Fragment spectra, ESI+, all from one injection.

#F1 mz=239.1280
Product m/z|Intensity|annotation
239.125|5|C13H19O4+ precursor
172.096|4|
164.079|11|
163.076|83|C10H11O2+ (loss of C3H8O2)
133.086|4|
111.080|3|
106.037|5|
105.034|100|C7H5O+
95.086|4|
95.049|5|C6H7O+
89.060|16|C4H9O2+
87.044|10|C4H7O2+
81.070|3|
59.050|50|C3H7O+
What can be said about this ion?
Likely formula C13H18O4 ([M+H]+, ion C13H19O4+). RT = 0.1 min.
Chance of each structure for C13H18O4 [M+H]+: 2-[2-(2-methoxyethoxy)ethoxy]-1-phenylethanone, COCCOCCOCC(=O)c1ccccc1: 0.14; 1-(2-hydroxypropoxy)propan-2-yl benzoate, CC(O)COCC(C)OC(=O)c1ccccc1: 0.09; other: 0.77

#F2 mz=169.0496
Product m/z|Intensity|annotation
169.050|56|C8H9O4+ precursor
146.982|8|
141.055|100|C7H9O3+ (loss of CO)
139.982|10|
126.031|22|C6H6O3+•
125.060|12|C7H9O2+ (loss of CO2)
123.080|18|
116.966|12|
111.044|18|C6H7O2+ (loss of C2H2O2)
109.065|13|
109.029|38|C6H5O2+ (loss of C2H4O2)
95.086|18|
84.960|10|
81.070|14|C6H9+ (loss of C2O4)
Best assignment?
Likely formula C8H8O4 ([M+H]+, ion C8H9O4+). RT = 0.1 min.
Chance of each structure for C8H8O4 [M+H]+: 3-hydroxy-4-methoxy-6-oxocyclohexa-2,4-diene-1-carbaldehyde, COC1=CC(=O)C(C=O)C=C1O: 0.08; (4-methoxy-6-oxocyclohexa-1,3-dien-1-yl) formate, COC1=CC=C(OC=O)C(=O)C1: 0.08; (2-hydroxy-4-methoxyphenyl) formate, COc1ccc(OC=O)c(O)c1: 0.06; (4-hydroxy-3-methoxyphenyl) formate, COc1cc(OC=O)ccc1O: 0.04; other: 0.74

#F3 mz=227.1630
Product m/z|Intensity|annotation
209.154|47|C13H21O2+ (loss of H2O)
181.049|42|
155.071|46|C8H11O3+ (loss of C5H12)
151.112|47|C10H15O+ (loss of C3H8O2)
149.060|58|
125.096|38|C8H13O+
123.080|55|
121.101|27|C9H13+
109.101|100|C8H13+
100.112|40|
99.081|34|C6H11O+
95.086|36|C7H11+
90.977|73|
71.050|20|C4H7O+
What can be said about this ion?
Likely formula C13H22O3 ([M+H]+, ion C13H23O3+). RT = 0.2 min

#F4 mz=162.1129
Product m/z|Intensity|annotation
162.113|100|C7H16NO3+ precursor
157.004|2|
151.045|2|
138.993|2|
137.998|2|
135.032|2|
134.036|1|
133.035|7|
119.988|2|
105.034|3|
103.039|27|C4H7O3+ (loss of C3H9N)
102.091|7|C5H12NO+ (loss of C2H4O2)
85.029|7|C4H5O2+ (loss of C3H11NO)
60.081|20|C3H10N+
What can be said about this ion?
Ion formula C7H16NO3+; adduct and structure open. Likely class: Organonitrogen compounds. RT = 0.2 min

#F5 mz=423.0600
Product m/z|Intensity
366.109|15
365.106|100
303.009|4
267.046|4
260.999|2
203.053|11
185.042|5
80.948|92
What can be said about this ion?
Unknown. RT = 0.3 min

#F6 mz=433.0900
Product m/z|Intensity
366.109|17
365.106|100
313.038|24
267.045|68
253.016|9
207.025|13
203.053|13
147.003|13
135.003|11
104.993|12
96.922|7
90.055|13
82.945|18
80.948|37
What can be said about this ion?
Not annotated. RT = 0.3 min

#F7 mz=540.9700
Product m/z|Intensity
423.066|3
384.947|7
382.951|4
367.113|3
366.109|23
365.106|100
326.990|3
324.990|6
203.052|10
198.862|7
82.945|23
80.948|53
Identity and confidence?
No annotation. RT = 0.3 min

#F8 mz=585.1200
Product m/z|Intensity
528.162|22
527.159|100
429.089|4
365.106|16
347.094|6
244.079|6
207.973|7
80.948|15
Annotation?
Unassigned. RT = 0.3 min

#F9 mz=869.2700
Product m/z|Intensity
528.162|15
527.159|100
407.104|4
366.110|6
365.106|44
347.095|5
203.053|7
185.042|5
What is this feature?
No confident match or formula. RT = 0.3 min

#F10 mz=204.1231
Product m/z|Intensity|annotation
204.123|38|C9H18NO4+ precursor
145.050|15|C6H9O4+ (loss of C3H9N)
144.102|3|C7H14NO2+ (loss of C2H4O2)
103.095|2|
102.091|3|
100.076|2|
86.032|4|
85.029|100|C4H5O2+ acylcarnitine marker
60.081|19|C3H10N+ protonated trimethylamine
Annotation?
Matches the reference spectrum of Acetylcarnitine. Formula C9H18NO4, ion [M]+, structure CC(=O)OC(CC(=O)O)C[N+](C)(C)C. Lipid shorthand: CAR 2:0. Belongs to Fatty Acyls. RT = 0.3 min

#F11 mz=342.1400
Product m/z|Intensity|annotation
175.060|34|C7H11O5+
163.075|100|C10H11O2+
157.050|20|C7H9O4+
145.050|34|C6H9O4+
127.039|35|C6H7O3+
115.039|60|C5H7O3+
105.034|61|C7H5O+
99.044|7|C5H7O2+
97.029|69|C5H5O2+
85.029|74|C4H5O2+
75.044|7|C3H7O2+
73.029|12|C3H5O2+
69.034|18|C4H5O+
57.034|7|C3H5O+
Identity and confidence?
Likely formula C12H20O10 ([M+NH4]+, ion C12H24NO10+). RT = 0.3 min

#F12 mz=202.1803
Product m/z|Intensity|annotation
202.180|100|C11H24NO2+ precursor
156.102|2|
146.118|2|C7H16NO2+ (loss of C4H8)
143.070|2|
123.117|2|C9H15+ (loss of C2H9NO2)
103.095|3|
102.091|48|C5H12NO+
100.076|2|
85.065|2|C5H9O+
84.081|1|C5H10N+ tetrahydropyridinium (piperidine type)
70.065|2|
62.060|17|C2H8NO+
57.070|1|
Which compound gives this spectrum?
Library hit: 4-Hydroxy-1-(2-hydroxyethyl)-2,2,6,6-tetramethylpiperidine; C11H23NO2; [M+H]+; CC1(C)CC(O)CC(C)(C)N1CCO. RT = 0.3 min

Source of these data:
Sample origin: Homo sapiens
Instrument: Q Exactive
Study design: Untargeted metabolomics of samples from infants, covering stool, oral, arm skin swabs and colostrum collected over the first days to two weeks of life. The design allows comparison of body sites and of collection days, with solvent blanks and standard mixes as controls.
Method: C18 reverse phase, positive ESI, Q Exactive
Extract: ethanol-water (9:1)
Time: day 2
Material: oral cavity swab
